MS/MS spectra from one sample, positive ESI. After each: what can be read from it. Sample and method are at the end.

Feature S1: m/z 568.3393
>70%: 184.0732 | 10-30%: 86.0965 [C5H12N+]; 104.1069 [C5H14NO+] | <10%: 124.9998 [C2H6O4P+]; 146.9815; 509.2611; 550.3301; 568.3376 [C30H51NO7P+ precursor]
Result: [M+H]+ of LPC 22:6, C30H50NO7P (rule-based lipid annotation). The chain is known only by its carbons and double bonds. Retention time: 4.8 min.

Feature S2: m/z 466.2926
>70%: 325.2737 [C20H37O3+] | 10-30%: 184.0731; 294.2798 [C19H36NO+] | <10%: 81.0700 [C6H9+]; 83.0856 [C6H11+]; 86.0966 [C5H12N+]; 93.0703; 94.0306; 95.0854 [C7H11+]; 97.1012 [C7H13+]; 98.9843; 99.0803; 103.8717; 104.1072 [C5H14NO+]; 109.1012; 111.0802; 111.1168; 121.1011 [C9H13+]; 125.0000; 125.0965; 135.1167 [C10H15+]; 146.0942; 149.1318; 155.0103 [C3H8O5P+]; 155.1065; 177.1610; 216.0629; 233.2264 [C17H29+]; 251.2367 [C17H31O+]; 405.2383
Result: The ion is C22H45NO7P+. Retention time: 4.8 min.

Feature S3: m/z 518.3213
>70%: 104.1069 [C5H14NO+]; 459.2478 [C21H41NaO7P+ loss of C3H9N] | 10-30%: 86.0965 [C5H12N+]; 146.9816 [C2H5NaO4P+]; 313.2735 [C19H37O3+]; 518.3204 [C24H50NNaO7P+ precursor] | <10%: 83.0856 [C6H11+]; 95.0855 [C7H11+]; 184.0734; 415.2211 [C19H37NaO6P+]
Result: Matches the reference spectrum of LPC 16:0: C24H50NO7P, ion [M+Na]+. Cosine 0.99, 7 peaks. Retention time: 4.8 min.

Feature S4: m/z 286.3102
>70%: 286.3102 [C18H40NO+ precursor] | 10-30%: 85.1014 [C6H13+]; 268.2996 [C18H38N+ loss of H2O] | <10%: 83.0856 [C6H11+]; 97.1011 [C7H13+]; 160.8495; 222.8393; 226.2521 [C15H32N+ loss of C3H8O]; 251.2000
Result: Ion C18H40NO+, likely [M+H]+ of C18H39NO; structure open. Retention time: 4.8 min.

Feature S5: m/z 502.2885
>70%: 120.9660; 164.0082 [C2H8NNaO4P+]; 339.2892 [C21H39O3+]; 459.2476 [C21H41NaO7P+ loss of C2H5N] | 30-70%: 502.2882 [C23H46NNaO7P+ precursor] | 10-30%: 95.0854 [C7H11+] | <10%: 81.0700 [C6H9+]; 83.0856 [C6H11+]; 85.1012; 86.0964; 93.0697; 97.0643; 97.1012 [C7H13+]; 104.1067; 107.0852; 109.1011 [C8H13+]; 111.0798; 111.1165; 113.0954; 121.1010 [C9H13+]; 123.1166; 124.9997; 135.1162 [C10H15+]; 137.1311; 145.9973 [C2H6NNaO3P+]; 149.1322 [C11H17+]; 176.9914; 184.0732; 195.0037 [C3H9NaO6P+]; 247.2412; 256.9413; 313.2726; 338.2561; 361.2705 [C21H38NaO3+]; 441.2333
Result: The ion is C23H46NNaO7P+. Likely class: Glycerophospholipids. Retention time: 4.9 min.

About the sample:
Species: Tunicata
Mass spectrometer: 6545 Q-TOF LC/MS
Study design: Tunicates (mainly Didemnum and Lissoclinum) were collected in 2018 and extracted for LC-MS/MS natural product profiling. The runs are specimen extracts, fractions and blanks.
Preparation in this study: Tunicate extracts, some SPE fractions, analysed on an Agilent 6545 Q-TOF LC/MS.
Material: tunicate
Method: Agilent 6545 Q-TOF LC/MS
Title: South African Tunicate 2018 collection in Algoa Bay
